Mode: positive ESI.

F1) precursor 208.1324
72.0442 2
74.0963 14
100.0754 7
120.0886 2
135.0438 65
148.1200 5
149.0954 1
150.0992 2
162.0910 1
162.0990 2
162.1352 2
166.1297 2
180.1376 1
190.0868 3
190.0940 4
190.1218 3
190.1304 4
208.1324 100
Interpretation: Composition C12H18NO2+; not identified further. RT = 15.3 min.
Peak formulas, by exact mass: 74.0963 C4H12N+ loss of C8H6O2; 100.0754 C5H10NO+ loss of C7H8O; 135.0438 C8H7O2+ loss of C4H11N; 190.1218 C12H16NO+ loss of H2O; 208.1324 C12H18NO2+ precursor

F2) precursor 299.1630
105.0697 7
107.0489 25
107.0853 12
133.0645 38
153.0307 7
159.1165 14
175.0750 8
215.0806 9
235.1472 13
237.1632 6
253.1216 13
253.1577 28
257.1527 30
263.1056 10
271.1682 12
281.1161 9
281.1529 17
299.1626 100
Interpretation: Composition C19H23O3+; not identified further. RT = 15.4 min.
Peak formulas, by exact mass: 105.0697 C8H9+ loss of C11H14O3; 107.0489 C7H7O+ loss of C12H16O2; 107.0853 C8H11+ loss of C11H12O3; 133.0645 C9H9O+ loss of C10H14O2; 159.1165 C12H15+ loss of C7H8O3; 175.0750 C11H11O2+ loss of C8H12O; 235.1472 C18H19+ loss of CH2O2 + H2O; 237.1632 C18H21+ loss of CH2O3; 253.1216 C17H17O2+ loss of C2H6O; 253.1577 C18H21O+ loss of CH2O2; 257.1527 C17H21O2+ loss of C2H2O; 271.1682 C18H23O2+ loss of CO; 281.1529 C19H21O2+ loss of H2O; 299.1626 C19H23O3+ precursor

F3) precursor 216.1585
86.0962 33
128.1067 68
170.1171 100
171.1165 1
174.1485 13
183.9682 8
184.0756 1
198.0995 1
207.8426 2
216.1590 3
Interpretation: Ethyl 3-(N-butylacetamido)propionate, CCCCN(CCC(=O)OCC)C(C)=O; C11H21NO3, [M+H]+. No standard was run. RT = 15.7 min.
Peak formulas, by exact mass: 86.0962 C5H12N+ loss of C6H10O3; 128.1067 C7H14NO+ loss of C4H8O2; 170.1171 C9H16NO2+ loss of C2H6O; 174.1485 C9H20NO2+ loss of C2H2O; 216.1590 C11H22NO3+ precursor
Possible structures for C11H21NO3 [M+H]+ (probability): 96% Ethyl 3-(N-butylacetamido)propionate, CCCCN(CCC(=O)OCC)C(C)=O; 4% none of these

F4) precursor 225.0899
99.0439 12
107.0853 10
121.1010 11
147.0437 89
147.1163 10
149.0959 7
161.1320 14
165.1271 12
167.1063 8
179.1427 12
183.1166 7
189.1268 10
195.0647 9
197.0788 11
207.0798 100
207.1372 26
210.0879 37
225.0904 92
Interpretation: Likely formula C15H12O2 ([M+H]+, ion C15H13O2+). RT = 15.7 min.
Peak formulas, by exact mass: 99.0439 C5H7O2+ loss of C10H6; 147.0437 C9H7O2+ loss of C6H6; 207.0798 C15H11O+ loss of H2O; 225.0904 C15H13O2+ precursor

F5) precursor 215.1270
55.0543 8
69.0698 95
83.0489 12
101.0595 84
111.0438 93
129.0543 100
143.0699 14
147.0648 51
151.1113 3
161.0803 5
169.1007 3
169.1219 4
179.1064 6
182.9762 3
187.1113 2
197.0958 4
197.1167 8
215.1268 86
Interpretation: Composition C11H19O4+; not identified further. RT = 15.7 min.
Peak formulas, by exact mass: 55.0543 C4H7+ loss of C7H12O4; 69.0698 C5H9+ loss of C6H10O4; 83.0489 C5H7O+ loss of C6H12O3; 101.0595 C5H9O2+ loss of C6H10O2; 111.0438 C6H7O2+ loss of C5H12O2; 129.0543 C6H9O3+ loss of C5H10O; 143.0699 C7H11O3+ loss of C4H8O; 147.0648 C6H11O4+ loss of C5H8; 161.0803 C7H13O4+ loss of C4H6; 169.1219 C10H17O2+ loss of CH2O2; 179.1064 C11H15O2+ loss of 2 H2O; 197.1167 C11H17O3+ loss of H2O; 215.1268 C11H19O4+ precursor

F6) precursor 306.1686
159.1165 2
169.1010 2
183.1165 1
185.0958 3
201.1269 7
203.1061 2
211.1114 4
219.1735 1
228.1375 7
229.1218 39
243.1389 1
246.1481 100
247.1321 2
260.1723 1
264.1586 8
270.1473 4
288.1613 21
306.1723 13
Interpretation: Composition C17H24NO4+; not identified further. RT = 15.9 min.
Peak formulas, by exact mass: 201.1269 C14H17O+ loss of C3H7NO3; 211.1114 C15H15O+ loss of C2H9NO3; 228.1375 C15H18NO+ loss of C2H6O3; 229.1218 C15H17O2+ loss of C2H7NO2; 246.1481 C15H20NO2+ loss of C2H4O2; 264.1586 C15H22NO3+ loss of C2H2O; 270.1473 C17H20NO2+ loss of 2 H2O; 306.1723 C17H24NO4+ precursor

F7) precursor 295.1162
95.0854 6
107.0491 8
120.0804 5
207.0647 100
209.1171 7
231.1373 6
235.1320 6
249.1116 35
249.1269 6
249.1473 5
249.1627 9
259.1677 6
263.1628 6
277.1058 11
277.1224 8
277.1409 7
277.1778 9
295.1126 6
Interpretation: Composition C15H19O6+; not identified further. RT = 16.0 min.
Peak formulas, by exact mass: 95.0854 C7H11+; 107.0491 C7H7O+ loss of C8H12O5; 207.0647 C11H11O4+ loss of C4H8O2; 209.1171 C12H17O3+ loss of C3H2O3; 249.1116 C14H17O4+ loss of CH2O2; 277.1058 C15H17O5+ loss of H2O

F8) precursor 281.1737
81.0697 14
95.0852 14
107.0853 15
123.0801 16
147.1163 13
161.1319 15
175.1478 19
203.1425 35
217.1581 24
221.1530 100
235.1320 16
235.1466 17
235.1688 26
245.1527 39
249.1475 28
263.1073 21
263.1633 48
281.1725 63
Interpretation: Likely formula C16H24O4 ([M+H]+, ion C16H25O4+). RT = 16.0 min.
Peak formulas, by exact mass: 81.0697 C6H9+; 95.0852 C7H11+ loss of C9H14O4; 107.0853 C8H11+ loss of C8H14O4; 123.0801 C8H11O+ loss of C8H14O3; 147.1163 C11H15+ loss of C5H10O4; 161.1319 C12H17+ loss of C4H8O4; 175.1478 C13H19+ loss of C3H6O4; 203.1425 C14H19O+ loss of C2H6O3; 217.1581 C15H21O+ loss of CH2O2 + H2O; 221.1530 C14H21O2+ loss of C2H4O2; 235.1320 C14H19O3+ loss of C2H6O; 235.1688 C15H23O2+ loss of CH2O2; 245.1527 C16H21O2+ loss of 2 H2O; 249.1475 C15H21O3+ loss of CH4O; 263.1633 C16H23O3+ loss of H2O; 281.1725 C16H25O4+ precursor

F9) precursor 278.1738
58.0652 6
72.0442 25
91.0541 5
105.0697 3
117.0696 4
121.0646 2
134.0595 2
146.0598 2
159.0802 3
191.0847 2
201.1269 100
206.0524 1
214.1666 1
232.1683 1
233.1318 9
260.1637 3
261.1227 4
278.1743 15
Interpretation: Composition C16H24NO3+; not identified further. RT = 16.0 min.
Peak formulas, by exact mass: 58.0652 C3H8N+; 72.0442 C3H6NO+; 91.0541 C7H7+ loss of C9H17NO3; 117.0696 C9H9+ loss of C7H15NO3; 201.1269 C14H17O+ loss of C2H7NO2; 278.1743 C16H24NO3+ precursor

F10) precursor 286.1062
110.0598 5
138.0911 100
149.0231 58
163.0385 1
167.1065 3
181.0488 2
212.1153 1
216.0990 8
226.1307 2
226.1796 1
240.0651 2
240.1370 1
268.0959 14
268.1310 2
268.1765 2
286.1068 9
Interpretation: Likely formula C16H15NO4 ([M+H]+, ion C16H16NO4+). RT = 16.3 min.
Peak formulas, by exact mass: 110.0598 C6H8NO+ loss of C10H8O3; 138.0911 C8H12NO+ loss of C8H4O3; 149.0231 C8H5O3+ loss of C8H11NO; 268.0959 C16H14NO3+ loss of H2O; 286.1068 C16H16NO4+ precursor

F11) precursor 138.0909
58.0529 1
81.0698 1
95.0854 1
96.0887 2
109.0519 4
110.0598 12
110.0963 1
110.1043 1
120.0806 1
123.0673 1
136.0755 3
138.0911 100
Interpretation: Composition C8H12NO+; not identified further. RT = 16.3 min.
Peak formulas, by exact mass: 81.0698 C6H9+ loss of C2H3NO; 95.0854 C7H11+ loss of HNCO; 109.0519 C6H7NO+•; 110.0598 C6H8NO+ loss of C2H4; 110.0963 C7H12N+ loss of CO; 120.0806 C8H10N+ loss of H2O; 138.0911 C8H12NO+ precursor

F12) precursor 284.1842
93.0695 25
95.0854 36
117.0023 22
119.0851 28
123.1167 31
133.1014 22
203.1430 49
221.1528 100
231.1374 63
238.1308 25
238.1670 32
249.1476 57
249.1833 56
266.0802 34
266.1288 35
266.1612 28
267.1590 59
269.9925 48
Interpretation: Composition C15H26NO4+; not identified further. RT = 16.3 min.
Peak formulas, by exact mass: 93.0695 C7H9+ loss of C8H17NO4; 95.0854 C7H11+ loss of C8H15NO4; 119.0851 C9H11+ loss of C6H15NO4; 123.1167 C9H15+ loss of C6H11NO4; 133.1014 C10H13+ loss of C5H13NO4; 203.1430 C14H19O+ loss of CH7NO3; 221.1528 C14H21O2+ loss of CH5NO2; 231.1374 C15H19O2+ loss of 2 H2O + NH3; 249.1476 C15H21O3+ loss of H2O + NH3; 267.1590 C15H23O4+ loss of NH3

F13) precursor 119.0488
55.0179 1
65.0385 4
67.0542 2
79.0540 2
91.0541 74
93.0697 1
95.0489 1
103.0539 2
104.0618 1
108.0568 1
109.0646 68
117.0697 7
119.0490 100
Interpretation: Composition C8H7O+; not identified further. RT = 16.4 min.
Peak formulas, by exact mass: 65.0385 C5H5+ loss of C3H2O; 91.0541 C7H7+ loss of CO; 119.0490 C8H7O+ precursor

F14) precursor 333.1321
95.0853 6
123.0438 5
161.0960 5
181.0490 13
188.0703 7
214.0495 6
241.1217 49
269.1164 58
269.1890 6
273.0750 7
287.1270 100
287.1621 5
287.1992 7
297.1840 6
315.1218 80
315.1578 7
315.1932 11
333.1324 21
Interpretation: Likely formula C18H20O6 ([M+H]+, ion C18H21O6+). RT = 16.4 min.
Peak formulas, by exact mass: 95.0853 C7H11+; 123.0438 C7H7O2+; 161.0960 C11H13O+ loss of C7H8O5; 181.0490 C9H9O4+ loss of C9H12O2; 241.1217 C16H17O2+ loss of C2H4O4; 269.1164 C17H17O3+ loss of CH2O2 + H2O; 273.0750 C15H13O5+ loss of C3H8O; 287.1270 C17H19O4+ loss of CH2O2; 315.1218 C18H19O5+ loss of H2O; 333.1324 C18H21O6+ precursor
Possible structures for C18H20O6 [M+H]+ (probability): 23% CC1(C)Oc2cc(CC(=O)O)cc(O)c2C2C=C(C(=O)O)CCC21; 77% none of these

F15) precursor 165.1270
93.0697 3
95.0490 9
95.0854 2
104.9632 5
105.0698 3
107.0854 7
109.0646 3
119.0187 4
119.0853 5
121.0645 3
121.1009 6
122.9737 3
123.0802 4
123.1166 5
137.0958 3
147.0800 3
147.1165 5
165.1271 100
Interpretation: Composition C11H17O+; not identified further. RT = 16.5 min.
Peak formulas, by exact mass: 93.0697 C7H9+ loss of C4H8O; 95.0490 C6H7O+ loss of C5H10; 95.0854 C7H11+ loss of C4H6O; 105.0698 C8H9+ loss of C3H8O; 107.0854 C8H11+ loss of C3H6O; 109.0646 C7H9O+ loss of C4H8; 119.0853 C9H11+ loss of C2H6O; 121.0645 C8H9O+ loss of C3H8; 121.1009 C9H13+ loss of C2H4O; 123.0802 C8H11O+ loss of C3H6; 123.1166 C9H15+ loss of C2H2O; 137.0958 C9H13O+ loss of C2H4; 147.1165 C11H15+ loss of H2O; 165.1271 C11H17O+ precursor
Possible structures for C11H16O [M+H]+ (probability): 5% 1,5,6,7-tetramethylbicyclo[3.2.0]hept-6-en-3-one, CC1=C(C)C2(C)CC(=O)CC12C; 5% tricyclo[6.3.0.01,5]undecan-6-one, O=C1CC2CCCC23CCCC13; 90% none of these

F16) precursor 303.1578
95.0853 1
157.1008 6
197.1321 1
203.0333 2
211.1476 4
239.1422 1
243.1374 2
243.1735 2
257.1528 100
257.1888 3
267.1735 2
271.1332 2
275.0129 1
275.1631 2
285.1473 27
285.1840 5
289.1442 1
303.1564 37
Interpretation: Level 3: related to the [M+H]+ ion of 8,9-epoxy-14-oxo-germacra-1,10E,4,5Z,7,11-trienolide, C=C1C(=O)OC2C=C(C)CCC=C(C=O)C3OC3C12, with +C3H6 (+42.0470 Da). So [M+H]+ of C18H22O4. The link is tentative. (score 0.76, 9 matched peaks). RT = 16.6 min.
Peak formulas, by exact mass: 211.1476 C16H19+ loss of C2H4O4; 239.1422 C17H19O+ loss of CH2O2 + H2O; 257.1528 C17H21O2+ loss of CH2O2; 275.1631 C17H23O3+ loss of CO; 285.1473 C18H21O3+ loss of H2O; 303.1564 C18H23O4+ precursor

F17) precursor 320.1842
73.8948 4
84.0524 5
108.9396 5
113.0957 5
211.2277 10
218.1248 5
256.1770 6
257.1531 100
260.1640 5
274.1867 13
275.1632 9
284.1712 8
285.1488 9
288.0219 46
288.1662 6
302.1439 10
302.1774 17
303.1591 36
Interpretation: Composition C18H26NO4+; not identified further. RT = 16.6 min.
Peak formulas, by exact mass: 113.0957 C7H13O+; 257.1531 C17H21O2+ loss of CH5NO2; 260.1640 C16H22NO2+ loss of C2H4O2; 275.1632 C17H23O3+ loss of CH3NO; 285.1488 C18H21O3+ loss of H2O + NH3; 303.1591 C18H23O4+ loss of NH3

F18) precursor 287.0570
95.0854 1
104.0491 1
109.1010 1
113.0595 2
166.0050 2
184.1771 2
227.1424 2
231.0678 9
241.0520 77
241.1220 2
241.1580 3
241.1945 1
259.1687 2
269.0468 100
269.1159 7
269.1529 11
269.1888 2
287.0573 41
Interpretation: Composition C15H12ClN2O2+; not identified further. RT = 16.7 min.
Peak formulas, by exact mass: 231.0678 C13H12ClN2+ loss of C2O2; 241.0520 C14H10ClN2+ loss of CH2O2; 269.0468 C15H10ClN2O+ loss of H2O; 287.0573 C15H12ClN2O2+ precursor

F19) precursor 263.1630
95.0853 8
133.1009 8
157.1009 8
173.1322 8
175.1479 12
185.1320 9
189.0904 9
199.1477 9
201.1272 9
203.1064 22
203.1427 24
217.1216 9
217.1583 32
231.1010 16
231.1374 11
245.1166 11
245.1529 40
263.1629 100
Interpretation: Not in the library, but it fragments like Damsin (C=C1C(=O)OC2C1CCC(C)C1CCC(=O)C12C) offset by +14.0157 = +CH2. Likely C16H22O3, observed as [M+H]+. The formula is firmer than the structure. RT = 16.7 min.
Peak formulas, by exact mass: 95.0853 C7H11+ loss of C9H12O3; 133.1009 C10H13+ loss of C6H10O3; 157.1009 C12H13+ loss of C4H10O3; 173.1322 C13H17+ loss of C3H6O3; 175.1479 C13H19+ loss of C3H4O3; 185.1320 C14H17+ loss of C2H6O3; 189.0904 C12H13O2+ loss of C4H10O; 199.1477 C15H19+ loss of CH2O2 + H2O; 201.1272 C14H17O+ loss of C2H6O2; 203.1064 C13H15O2+ loss of C3H8O; 203.1427 C14H19O+ loss of C2H4O2; 217.1583 C15H21O+ loss of CH2O2; 231.1374 C15H19O2+ loss of CH4O; 245.1529 C16H21O2+ loss of H2O; 263.1629 C16H23O3+ precursor

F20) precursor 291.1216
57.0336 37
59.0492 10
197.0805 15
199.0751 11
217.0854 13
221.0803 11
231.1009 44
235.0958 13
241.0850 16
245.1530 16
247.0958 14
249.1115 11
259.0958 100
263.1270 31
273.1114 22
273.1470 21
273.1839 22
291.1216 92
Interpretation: Composition C16H19O5+; not identified further. RT = 16.7 min.
Peak formulas, by exact mass: 57.0336 C3H5O+; 59.0492 C3H7O+; 197.0805 C10H13O4+ loss of C6H6O; 199.0751 C13H11O2+ loss of C3H8O3; 217.0854 C13H13O3+ loss of C3H6O2; 221.0803 C12H13O4+ loss of C4H6O; 231.1009 C14H15O3+ loss of C2H4O2; 235.0958 C13H15O4+ loss of C3H4O; 241.0850 C15H13O3+ loss of CH6O2; 247.0958 C14H15O4+ loss of C2H4O; 249.1115 C14H17O4+ loss of C2H2O; 259.0958 C15H15O4+ loss of CH4O; 263.1270 C15H19O4+ loss of CO; 273.1114 C16H17O4+ loss of H2O; 291.1216 C16H19O5+ precursor

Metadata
Instrument: Q Exactive HF
Preparation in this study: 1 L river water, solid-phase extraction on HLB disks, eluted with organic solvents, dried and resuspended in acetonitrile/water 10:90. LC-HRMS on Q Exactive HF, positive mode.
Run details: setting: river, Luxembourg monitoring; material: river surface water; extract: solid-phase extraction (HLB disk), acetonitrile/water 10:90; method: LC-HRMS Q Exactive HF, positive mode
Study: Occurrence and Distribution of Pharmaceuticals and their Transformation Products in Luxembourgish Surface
